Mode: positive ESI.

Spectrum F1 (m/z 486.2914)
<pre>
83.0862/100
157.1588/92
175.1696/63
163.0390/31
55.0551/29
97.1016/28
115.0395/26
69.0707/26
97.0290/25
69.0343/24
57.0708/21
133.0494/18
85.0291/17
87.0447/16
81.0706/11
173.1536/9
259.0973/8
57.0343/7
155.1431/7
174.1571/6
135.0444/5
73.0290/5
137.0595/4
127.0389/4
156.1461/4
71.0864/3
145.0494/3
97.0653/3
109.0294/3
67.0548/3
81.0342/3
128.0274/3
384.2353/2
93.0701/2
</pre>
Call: Likely formula C21H40O11 ([M+NH4]+, ion C21H44NO11+). Likely class: Fatty Acyls. Estimated probability 0.95. CE 27.5.
Peaks:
  259.0973: C15H15O4+
  175.1696: C10H23O2+
  173.1536: C10H21O2+
  163.0390: C9H7O3+
  157.1588: C10H21O+
  155.1431: C10H19O+
  137.0595: C8H9O2+
  135.0444: C8H7O2+
  133.0494: C5H9O4+
  127.0389: C6H7O3+
  115.0395: C5H7O3+
  97.1016: C7H13+
  97.0290: C5H5O2+
  87.0447: C4H7O2+
  85.0291: C4H5O2+
  83.0862: C6H11+
  81.0706: C6H9+
  73.0290: C3H5O2+
  69.0707: C5H9+
  69.0343: C4H5O+
  57.0708: C4H9+
  57.0343: C3H5O+
  55.0551: C4H7+

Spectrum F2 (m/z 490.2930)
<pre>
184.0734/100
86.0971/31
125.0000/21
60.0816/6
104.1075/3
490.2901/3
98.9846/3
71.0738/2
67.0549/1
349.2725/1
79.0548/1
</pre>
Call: Fragments are those of a lysophosphatidylcholine. Mass fits LPC 16:3, C24H44NO7P, as [M+H]+. Double-bond position and branching are not determined. CE 27.5.
Peaks:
  490.2901: C24H45NO7P+ (precursor)
  184.0734: C5H15NO4P+
  125.0000: C2H6O4P+
  86.0971: C5H12N+
  60.0816: C3H10N+

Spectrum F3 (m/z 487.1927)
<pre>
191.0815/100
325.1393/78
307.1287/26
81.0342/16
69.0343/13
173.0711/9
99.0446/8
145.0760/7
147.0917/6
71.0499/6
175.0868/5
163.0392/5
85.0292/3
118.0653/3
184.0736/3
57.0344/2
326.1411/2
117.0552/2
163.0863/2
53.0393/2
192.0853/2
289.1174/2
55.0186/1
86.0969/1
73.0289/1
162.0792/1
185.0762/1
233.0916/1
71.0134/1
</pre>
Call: The ion is C21H31N2O11+. Estimated probability 0.94. CE 27.5.
Peaks:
  325.1393: C15H21N2O6+ loss of C6H10O5
  307.1287: C15H19N2O5+ loss of C6H12O6
  191.0815: C10H11N2O2+
  175.0868: C10H11N2O+
  173.0711: C10H9N2O+
  163.0392: C9H7O3+
  147.0917: C9H11N2+
  145.0760: C9H9N2+
  99.0446: C5H7O2+
  81.0342: C5H5O+
  71.0499: C4H7O+
  69.0343: C4H5O+

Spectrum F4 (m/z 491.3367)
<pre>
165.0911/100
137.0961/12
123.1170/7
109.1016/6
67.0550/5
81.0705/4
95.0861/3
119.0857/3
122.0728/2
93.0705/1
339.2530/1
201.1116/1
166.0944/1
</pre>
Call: Ion formula probably C29H47O6+. Likely class: Prenol lipids. Estimated probability 0.83. CE 27.5.
Peaks:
  165.0911: C10H13O2+
  137.0961: C9H13O+
  123.1170: C9H15+
  109.1016: C8H13+
  81.0705: C6H9+
  67.0550: C5H7+

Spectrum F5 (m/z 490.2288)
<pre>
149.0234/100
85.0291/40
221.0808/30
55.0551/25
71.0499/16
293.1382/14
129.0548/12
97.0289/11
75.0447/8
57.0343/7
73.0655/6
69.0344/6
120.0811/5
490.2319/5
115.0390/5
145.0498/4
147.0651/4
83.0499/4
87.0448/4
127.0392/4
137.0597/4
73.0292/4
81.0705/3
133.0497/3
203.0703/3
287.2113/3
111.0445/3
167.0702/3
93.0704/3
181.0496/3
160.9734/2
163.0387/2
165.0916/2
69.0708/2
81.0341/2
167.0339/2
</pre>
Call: Likely formula C22H32O11 ([M+NH4]+, ion C22H36NO11+). Estimated probability 0.90. CE 27.5.
Peaks:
  490.2319: C22H36NO11+ (precursor)
  293.1382: C16H21O5+ loss of C6H15NO6
  221.0808: C12H13O4+
  149.0234: C8H5O3+
  147.0651: C6H11O4+
  145.0498: C6H9O4+
  129.0548: C6H9O3+
  115.0390: C5H7O3+
  97.0289: C5H5O2+
  85.0291: C4H5O2+
  83.0499: C5H7O+
  75.0447: C3H7O2+
  73.0655: C4H9O+
  71.0499: C4H7O+
  69.0344: C4H5O+
  57.0343: C3H5O+
  55.0551: C4H7+

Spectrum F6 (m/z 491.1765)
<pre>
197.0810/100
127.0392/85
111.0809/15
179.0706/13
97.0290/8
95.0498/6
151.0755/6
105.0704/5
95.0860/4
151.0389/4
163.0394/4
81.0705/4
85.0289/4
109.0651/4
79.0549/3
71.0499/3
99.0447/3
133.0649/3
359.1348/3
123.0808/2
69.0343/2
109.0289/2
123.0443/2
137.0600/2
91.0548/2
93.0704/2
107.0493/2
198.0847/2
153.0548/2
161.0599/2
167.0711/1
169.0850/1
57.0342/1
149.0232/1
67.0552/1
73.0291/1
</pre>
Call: The ion is C21H31O13+. Likely class: Organooxygen compounds. Estimated probability 1.00. CE 27.5.
Peaks:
  197.0810: C10H13O4+
  179.0706: C10H11O3+
  151.0755: C9H11O2+
  127.0392: C6H7O3+
  111.0809: C7H11O+
  105.0704: C8H9+
  97.0290: C5H5O2+
  95.0860: C7H11+
  95.0498: C6H7O+

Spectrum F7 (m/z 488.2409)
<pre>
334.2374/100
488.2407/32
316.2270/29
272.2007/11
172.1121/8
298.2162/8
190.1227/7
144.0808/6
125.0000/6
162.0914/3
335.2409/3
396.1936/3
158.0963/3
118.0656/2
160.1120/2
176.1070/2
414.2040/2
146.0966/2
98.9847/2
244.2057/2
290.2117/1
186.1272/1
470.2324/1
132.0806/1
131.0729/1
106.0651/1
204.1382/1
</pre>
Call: C23H39NO8P+ fits the precursor and fragments; [M+H]+ of C23H38NO8P. Structure not assigned. CE 27.5.
Peaks:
  488.2407: C23H39NO8P+ (precursor)
  334.2374: C20H32NO3+ loss of C3H7O5P
  316.2270: C20H30NO2+ loss of C3H9O6P
  298.2162: C20H28NO+ loss of C3H11O7P
  272.2007: C18H26NO+
  190.1227: C12H16NO+
  172.1121: C12H14N+
  144.0808: C10H10N+
  125.0000: C2H6O4P+

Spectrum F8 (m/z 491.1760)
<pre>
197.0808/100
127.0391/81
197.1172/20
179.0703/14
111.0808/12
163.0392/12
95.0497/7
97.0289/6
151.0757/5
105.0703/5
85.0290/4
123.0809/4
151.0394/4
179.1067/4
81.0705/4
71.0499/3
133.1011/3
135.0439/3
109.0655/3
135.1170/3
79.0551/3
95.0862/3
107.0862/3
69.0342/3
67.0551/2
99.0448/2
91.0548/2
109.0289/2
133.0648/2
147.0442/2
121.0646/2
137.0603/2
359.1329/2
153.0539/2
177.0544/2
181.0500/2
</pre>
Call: The ion is C21H31O13+. Estimated probability 1.00. CE 27.5.
Peaks:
  197.1172: C11H17O3+
  197.0808: C10H13O4+
  179.1067: C11H15O2+
  179.0703: C10H11O3+
  163.0392: C9H7O3+
  151.0757: C9H11O2+
  151.0394: C8H7O3+
  127.0391: C6H7O3+
  123.0809: C8H11O+
  111.0808: C7H11O+
  105.0703: C8H9+
  97.0289: C5H5O2+
  95.0497: C6H7O+
  85.0290: C4H5O2+
